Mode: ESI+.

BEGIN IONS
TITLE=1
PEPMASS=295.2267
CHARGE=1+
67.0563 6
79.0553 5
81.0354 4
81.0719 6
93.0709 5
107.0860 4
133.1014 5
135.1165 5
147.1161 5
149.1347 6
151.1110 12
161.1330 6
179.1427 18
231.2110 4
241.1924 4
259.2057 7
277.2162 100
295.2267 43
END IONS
Composition C18H31O3+; not identified further. RT = 45 s.
Fragment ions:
  79.0553 C6H7+
  93.0709 C7H9+
  107.0860 C8H11+
  133.1014 C10H13+
  135.1165 C10H15+
  147.1161 C11H15+
  151.1110 C10H15O+
  161.1330 C12H17+
  179.1427 C12H19O+
  259.2057 C18H27O+
  277.2162 C18H29O2+
  295.2267 precursor

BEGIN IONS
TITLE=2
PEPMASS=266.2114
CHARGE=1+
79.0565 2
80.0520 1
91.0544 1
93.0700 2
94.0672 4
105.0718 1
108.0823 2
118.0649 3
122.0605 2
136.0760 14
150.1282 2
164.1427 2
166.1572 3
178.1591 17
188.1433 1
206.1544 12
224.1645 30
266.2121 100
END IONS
Composition C16H28NO2+; not identified further. RT = 48 s.
Fragment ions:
  91.0544 C7H7+
  93.0700 C7H9+
  118.0649 C8H8N+
  122.0605 C7H8NO+
  136.0760 C8H10NO+
  150.1282 C10H16N+
  164.1427 C11H18N+
  178.1591 C12H20N+
  206.1544 C13H20NO+
  224.1645 C13H22NO2+
  266.2121 precursor

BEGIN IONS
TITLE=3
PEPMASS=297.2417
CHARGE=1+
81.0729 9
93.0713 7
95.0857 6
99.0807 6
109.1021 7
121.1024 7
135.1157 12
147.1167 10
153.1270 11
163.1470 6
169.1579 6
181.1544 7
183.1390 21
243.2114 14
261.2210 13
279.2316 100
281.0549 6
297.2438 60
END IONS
Composition C18H33O3+; not identified further. RT = 53 s.
Fragment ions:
  95.0857 C7H11+
  99.0807 C6H11O+
  109.1021 C8H13+
  147.1167 C11H15+
  153.1270 C10H17O+
  169.1579 C11H21O+
  183.1390 C11H19O2+
  243.2114 C18H27+
  261.2210 C18H29O+
  279.2316 C18H31O2+
  297.2438 precursor

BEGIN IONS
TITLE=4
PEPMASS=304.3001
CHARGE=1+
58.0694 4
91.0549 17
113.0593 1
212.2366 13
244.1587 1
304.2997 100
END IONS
[M]+ of C21H38N: Benzododecinium, CCCCCCCCCCCC[N+](C)(C)Cc1ccccc1, or an isomer much like it. RT = 58 s.
Candidates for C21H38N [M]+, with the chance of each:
  Benzododecinium, CCCCCCCCCCCC[N+](C)(C)Cc1ccccc1 (0.96)
  other (0.04)
Fragment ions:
  91.0549 C7H7+
  212.2366 C14H30N+
  304.2997 precursor

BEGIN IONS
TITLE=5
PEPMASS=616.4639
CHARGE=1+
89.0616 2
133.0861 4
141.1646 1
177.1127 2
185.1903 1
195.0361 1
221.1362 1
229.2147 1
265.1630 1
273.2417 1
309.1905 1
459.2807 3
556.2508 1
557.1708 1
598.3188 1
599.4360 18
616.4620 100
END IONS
Likely formula C30H62O11 ([M+NH4]+, ion C30H66NO11+). RT = 65 s.
Candidates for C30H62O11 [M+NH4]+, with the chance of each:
  CCCCCCCCCCOCCOCCOCCOCCOCCOCCOCCOCCOCCOCCO (0.45)
  CCCCCCC(CCC)OCCOCCOCCOCCOCCOCCOCCOCCOCCOCCO (0.05)
  other (0.50)
Fragment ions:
  133.0861 C6H13O3+
  177.1127 C8H17O4+
  273.2417 C16H33O3+
  309.1905 C14H29O7+
  459.2807 C20H43O11+
  599.4360 C30H63O11+
  616.4620 precursor

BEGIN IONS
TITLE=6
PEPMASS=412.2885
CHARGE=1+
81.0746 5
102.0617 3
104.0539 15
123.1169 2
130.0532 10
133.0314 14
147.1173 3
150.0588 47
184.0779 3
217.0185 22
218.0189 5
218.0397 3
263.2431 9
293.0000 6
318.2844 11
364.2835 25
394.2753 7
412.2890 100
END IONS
Likely formula C23H41NO3S ([M+H]+, ion C23H42NO3S+). RT = 73 s.
Fragment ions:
  104.0539 C4H10NS+
  123.1169 C9H15+
  133.0314 C5H9O2S+
  147.1173 C11H15+
  150.0588 C5H12NO2S+
  364.2835 C22H38NO3+
  412.2890 precursor

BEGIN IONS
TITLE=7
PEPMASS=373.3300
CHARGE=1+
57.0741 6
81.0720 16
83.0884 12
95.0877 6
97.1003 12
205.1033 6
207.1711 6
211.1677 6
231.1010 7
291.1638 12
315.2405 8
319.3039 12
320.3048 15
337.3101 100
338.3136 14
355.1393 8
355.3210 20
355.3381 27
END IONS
Composition C22H45O4+; not identified further. RT = 76 s.
Fragment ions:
  337.3101 C22H41O2+
  355.3210 C22H43O3+

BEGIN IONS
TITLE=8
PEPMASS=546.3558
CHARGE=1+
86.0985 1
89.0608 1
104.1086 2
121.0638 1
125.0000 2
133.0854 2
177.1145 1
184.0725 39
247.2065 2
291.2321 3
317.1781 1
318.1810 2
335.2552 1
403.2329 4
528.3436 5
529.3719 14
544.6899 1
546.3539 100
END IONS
Level 3: LPC 20:3 | C28H52NO7P | [M+H]+. The chain is known only by its carbons and double bonds. RT = 90 s.
Fragment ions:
  125.0000 C2H6O4P+
  184.0725 C5H15NO4P+
  247.2065 C17H27O+
  291.2321 C19H31O2+
  528.3436 C28H51NO6P+
  546.3539 precursor

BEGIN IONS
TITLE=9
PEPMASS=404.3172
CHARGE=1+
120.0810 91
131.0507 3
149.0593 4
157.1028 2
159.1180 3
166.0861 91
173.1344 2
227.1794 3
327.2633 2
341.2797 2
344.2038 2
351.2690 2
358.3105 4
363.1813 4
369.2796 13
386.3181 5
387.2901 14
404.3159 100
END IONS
Composition C25H42NO3+; not identified further. RT = 103 s.
Fragment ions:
  120.0810 C8H10N+
  149.0593 C9H9O2+
  166.0861 C9H12NO2+
  358.3105 C24H40NO+
  369.2796 C25H37O2+
  387.2901 C25H39O3+
  404.3159 precursor

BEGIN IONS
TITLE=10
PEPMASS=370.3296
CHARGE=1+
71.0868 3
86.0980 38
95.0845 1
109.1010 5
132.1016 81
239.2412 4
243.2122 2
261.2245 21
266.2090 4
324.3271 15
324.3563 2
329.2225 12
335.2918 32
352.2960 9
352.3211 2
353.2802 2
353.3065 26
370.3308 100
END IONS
Likely formula C22H43NO3 ([M+H]+, ion C22H44NO3+). RT = 108 s.
Candidates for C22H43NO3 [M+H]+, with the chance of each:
  Leu-C16:0, CCCCCCCCCCCCCCCC(=O)NC(CC(C)C)C(=O)O (0.25)
  N-Palmitoyl isoleucine, CCCCCCCCCCCCCCCC(=O)NC(C(=O)O)C(C)CC (0.06)
  other (0.69)
Fragment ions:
  109.1010 C8H13+
  132.1016 C6H14NO2+
  324.3271 C21H42NO+
  353.3065 C22H41O3+
  370.3308 precursor

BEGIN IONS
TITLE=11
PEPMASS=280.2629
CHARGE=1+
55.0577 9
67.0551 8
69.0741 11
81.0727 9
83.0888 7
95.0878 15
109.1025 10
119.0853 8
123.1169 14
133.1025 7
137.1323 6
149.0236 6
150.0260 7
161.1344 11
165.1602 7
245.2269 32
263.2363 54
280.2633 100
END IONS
Composition C18H34NO+; not identified further. RT = 125 s.
Fragment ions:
  67.0551 C5H7+
  119.0853 C9H11+
  123.1169 C9H15+
  137.1323 C10H17+
  245.2269 C18H29+
  263.2363 C18H31O+
  280.2633 precursor

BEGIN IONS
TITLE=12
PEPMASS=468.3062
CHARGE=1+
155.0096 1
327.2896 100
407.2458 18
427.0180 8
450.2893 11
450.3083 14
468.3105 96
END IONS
lysophosphatidylethanolamine; LPE 17:0; C22H46NO7P; [M+H]+. The spectrum gives chain length, not branching or attachment site. RT = 126 s.
Fragment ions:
  327.2896 C20H39O3+
  468.3105 precursor

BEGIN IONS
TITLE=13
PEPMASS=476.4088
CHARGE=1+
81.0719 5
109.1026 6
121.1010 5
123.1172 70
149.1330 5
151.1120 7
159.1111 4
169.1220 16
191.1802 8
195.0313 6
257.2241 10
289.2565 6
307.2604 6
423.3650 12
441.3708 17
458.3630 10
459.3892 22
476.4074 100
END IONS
Composition C30H54NO3+; not identified further. RT = 174 s.
Fragment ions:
  121.1010 C9H13+
  123.1172 C9H15+
  149.1330 C11H17+
  151.1120 C10H15O+
  169.1220 C10H17O2+
  191.1802 C14H23+
  423.3650 C30H47O+
  441.3708 C30H49O2+
  476.4074 precursor

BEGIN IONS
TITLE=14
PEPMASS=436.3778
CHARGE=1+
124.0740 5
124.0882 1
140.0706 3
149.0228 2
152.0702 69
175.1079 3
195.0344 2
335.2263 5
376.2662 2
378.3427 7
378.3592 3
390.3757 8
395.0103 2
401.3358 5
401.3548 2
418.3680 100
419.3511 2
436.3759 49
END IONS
Composition C27H50NO3+; not identified further. RT = 186 s.
Fragment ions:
  152.0702 C8H10NO2+
  390.3757 C26H48NO+
  418.3680 C27H48NO2+
  436.3759 precursor

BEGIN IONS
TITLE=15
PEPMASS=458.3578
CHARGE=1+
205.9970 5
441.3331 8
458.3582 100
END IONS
Composition C27H49NNaO3+; not identified further. Another ion of the same compound would help confirm this. RT = 186 s.
Fragment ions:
  441.3331 C27H46NaO3+
  458.3582 precursor

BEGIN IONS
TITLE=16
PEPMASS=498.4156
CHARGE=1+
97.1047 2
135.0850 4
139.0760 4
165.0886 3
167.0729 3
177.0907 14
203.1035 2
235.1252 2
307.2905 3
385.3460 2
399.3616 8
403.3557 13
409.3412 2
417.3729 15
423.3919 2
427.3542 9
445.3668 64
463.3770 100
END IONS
Likely formula C29H52O5 ([M+NH4]+, ion C29H56NO5+). RT = 209 s.
Fragment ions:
  177.0907 C11H13O2+
  399.3616 C28H47O+
  403.3557 C27H47O2+
  417.3729 C28H49O2+
  445.3668 C29H49O3+
  463.3770 C29H51O4+

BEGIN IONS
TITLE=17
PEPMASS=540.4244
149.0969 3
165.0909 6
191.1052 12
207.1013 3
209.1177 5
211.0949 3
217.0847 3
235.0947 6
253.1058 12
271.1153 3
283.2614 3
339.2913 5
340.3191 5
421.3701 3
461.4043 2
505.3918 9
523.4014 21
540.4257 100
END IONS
Unassigned. RT = 230 s

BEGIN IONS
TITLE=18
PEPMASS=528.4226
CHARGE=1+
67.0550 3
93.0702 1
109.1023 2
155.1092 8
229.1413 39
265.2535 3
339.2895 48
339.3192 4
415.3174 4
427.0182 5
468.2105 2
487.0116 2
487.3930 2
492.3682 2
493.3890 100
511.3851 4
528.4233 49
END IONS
Likely formula C30H54O6 ([M+NH4]+, ion C30H58NO6+). Likely class: Glycerolipids. RT = 232 s.
Fragment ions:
  339.2895 C21H39O3+
  493.3890 C30H53O5+
  528.4233 precursor

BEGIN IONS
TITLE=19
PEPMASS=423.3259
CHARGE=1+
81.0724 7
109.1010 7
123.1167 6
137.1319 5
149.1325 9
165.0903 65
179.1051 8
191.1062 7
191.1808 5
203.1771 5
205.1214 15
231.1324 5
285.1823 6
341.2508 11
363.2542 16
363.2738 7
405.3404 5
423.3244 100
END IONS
Composition C29H43O2+; not identified further. Likely class: Prenol lipids. RT = 240 s.
Candidates, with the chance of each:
  CC(C)=CCCC(C)=CC=CC(C)=CCCC1(C)CCc2c(C)c(O)c(C)c(C)c2O1 as [M+H]+ (0.21)
  Vatiquinone, CC(C)=CCCC(C)=CCCC(C)=CCCC(C)(O)CCC1=C(C)C(=O)C(C)=C(C)C1=O as [M+H-H2O]+ (0.19)
  CC(C)=CCCC(C)=CCCC(C)=CCCC(C)=CCC1=C(C)C(C)=C(C)C(=O)C1=O as [M+H]+ (0.03)
  other (0.57)
Fragment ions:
  109.1010 C8H13+
  123.1167 C9H15+
  137.1319 C10H17+
  149.1325 C11H17+
  165.0903 C10H13O2+
  191.1062 C12H15O2+
  423.3244 precursor

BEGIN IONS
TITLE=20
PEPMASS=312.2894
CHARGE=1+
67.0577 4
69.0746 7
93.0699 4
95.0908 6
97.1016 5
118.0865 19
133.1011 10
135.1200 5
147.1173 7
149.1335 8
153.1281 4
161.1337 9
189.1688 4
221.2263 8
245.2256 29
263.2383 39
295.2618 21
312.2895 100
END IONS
Composition C19H38NO2+; not identified further. RT = 244 s.
Fragment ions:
  93.0699 C7H9+
  97.1016 C7H13+
  118.0865 C5H12NO2+
  133.1011 C10H13+
  147.1173 C11H15+
  149.1335 C11H17+
  153.1281 C10H17O+
  221.2263 C16H29+
  245.2256 C18H29+
  263.2383 C18H31O+
  312.2895 precursor

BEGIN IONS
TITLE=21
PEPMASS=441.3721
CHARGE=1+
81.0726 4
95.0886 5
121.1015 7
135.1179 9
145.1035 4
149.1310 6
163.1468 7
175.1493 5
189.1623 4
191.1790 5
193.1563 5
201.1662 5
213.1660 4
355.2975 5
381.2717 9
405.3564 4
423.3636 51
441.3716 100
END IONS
Composition C30H49O2+; not identified further. RT = 254 s.
Fragment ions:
  121.1015 C9H13+
  135.1179 C10H15+
  175.1493 C13H19+
  191.1790 C14H23+
  423.3636 C30H47O+
  441.3716 precursor

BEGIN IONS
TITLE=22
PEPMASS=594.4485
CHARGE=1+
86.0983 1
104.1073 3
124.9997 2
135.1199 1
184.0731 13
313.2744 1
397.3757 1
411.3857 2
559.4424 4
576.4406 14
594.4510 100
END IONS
Lipid: LPC 23:0 (C31H64NO7P, [M+H]+). Branching and the place of the chain on the backbone are not determined. RT = 280 s.
Fragment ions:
  104.1073 C5H14NO+
  124.9997 C2H6O4P+
  184.0731 C5H15NO4P+
  313.2744 C19H37O3+
  411.3857 C26H51O3+
  576.4406 C31H63NO6P+
  594.4510 precursor

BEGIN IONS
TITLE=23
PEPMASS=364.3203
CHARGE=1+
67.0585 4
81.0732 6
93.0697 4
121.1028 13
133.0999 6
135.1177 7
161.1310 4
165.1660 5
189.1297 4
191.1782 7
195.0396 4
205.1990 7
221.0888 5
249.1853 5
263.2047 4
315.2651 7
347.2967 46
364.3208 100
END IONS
Composition C23H42NO2+; not identified further. RT = 286 s.
Fragment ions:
  93.0697 C7H9+
  135.1177 C10H15+
  249.1853 C16H25O2+
  347.2967 C23H39O2+
  364.3208 precursor

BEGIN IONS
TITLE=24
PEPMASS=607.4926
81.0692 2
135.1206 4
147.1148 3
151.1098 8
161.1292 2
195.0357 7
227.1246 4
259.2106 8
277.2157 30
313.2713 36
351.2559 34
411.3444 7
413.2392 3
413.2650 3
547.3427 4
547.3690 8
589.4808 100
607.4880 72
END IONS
Unassigned. RT = 296 s

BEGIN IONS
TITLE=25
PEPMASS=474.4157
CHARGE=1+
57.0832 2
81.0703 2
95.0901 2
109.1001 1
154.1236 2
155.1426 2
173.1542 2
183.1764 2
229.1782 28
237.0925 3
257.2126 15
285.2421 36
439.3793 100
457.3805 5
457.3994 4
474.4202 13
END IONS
Lipid: DG 24:0 (C27H52O5, [M+NH4]+). RT = 320 s.
Fragment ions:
  257.2126 C15H29O3+
  285.2421 C17H33O3+
  439.3793 C27H51O4+
  474.4202 precursor

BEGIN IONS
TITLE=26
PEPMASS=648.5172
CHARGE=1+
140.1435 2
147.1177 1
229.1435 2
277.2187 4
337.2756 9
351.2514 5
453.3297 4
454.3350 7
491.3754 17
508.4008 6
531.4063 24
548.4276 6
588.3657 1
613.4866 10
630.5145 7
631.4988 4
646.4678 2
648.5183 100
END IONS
The ion is best explained as C39H70NO6+. RT = 321 s.
Fragment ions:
  140.1435 C9H18N+
  147.1177 C11H15+
  229.1435 C12H21O4+
  337.2756 C21H37O3+
  491.3754 C30H51O5+
  508.4008 C30H54NO5+
  531.4063 C33H55O5+
  613.4866 C39H65O5+
  648.5183 precursor

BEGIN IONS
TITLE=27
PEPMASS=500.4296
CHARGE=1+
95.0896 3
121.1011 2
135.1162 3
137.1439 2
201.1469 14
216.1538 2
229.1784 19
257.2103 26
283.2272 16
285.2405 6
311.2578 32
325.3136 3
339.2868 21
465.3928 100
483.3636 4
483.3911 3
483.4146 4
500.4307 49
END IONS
Lipid: DG 26:1 (C29H54O5, [M+NH4]+). Only the total of carbons and double bonds is known. RT = 330 s.
Fragment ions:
  257.2103 C15H29O3+
  283.2272 C17H31O3+
  311.2578 C19H35O3+
  465.3928 C29H53O4+
  500.4307 precursor

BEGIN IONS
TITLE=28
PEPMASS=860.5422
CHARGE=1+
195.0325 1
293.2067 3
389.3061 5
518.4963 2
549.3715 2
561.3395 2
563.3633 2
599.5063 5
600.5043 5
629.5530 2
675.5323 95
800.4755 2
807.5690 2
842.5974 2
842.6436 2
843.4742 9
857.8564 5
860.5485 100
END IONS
[M+H]+ of PS 42:8, C48H78NO10P (rule-based lipid annotation). RT = 334 s.
Fragment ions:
  389.3061 C25H41O3+
  599.5063 C39H67O4+
  860.5485 precursor

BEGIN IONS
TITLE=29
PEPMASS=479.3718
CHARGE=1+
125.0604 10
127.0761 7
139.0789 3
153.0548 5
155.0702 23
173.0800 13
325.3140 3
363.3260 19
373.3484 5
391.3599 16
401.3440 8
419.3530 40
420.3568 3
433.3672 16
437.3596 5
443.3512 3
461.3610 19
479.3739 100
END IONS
Composition C29H51O5+; not identified further. RT = 340 s.
Fragment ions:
  125.0604 C7H9O2+
  127.0761 C7H11O2+
  153.0548 C8H9O3+
  155.0702 C8H11O3+
  173.0800 C8H13O4+
  363.3260 C24H43O2+
  373.3484 C26H45O+
  401.3440 C27H45O2+
  419.3530 C27H47O3+
  433.3672 C28H49O3+
  443.3512 C29H47O3+
  461.3610 C29H49O4+
  479.3739 precursor

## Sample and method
Source given for the study: Homo sapiens/Rattus norvegicus
Method: QTOF positive mode
Dataset: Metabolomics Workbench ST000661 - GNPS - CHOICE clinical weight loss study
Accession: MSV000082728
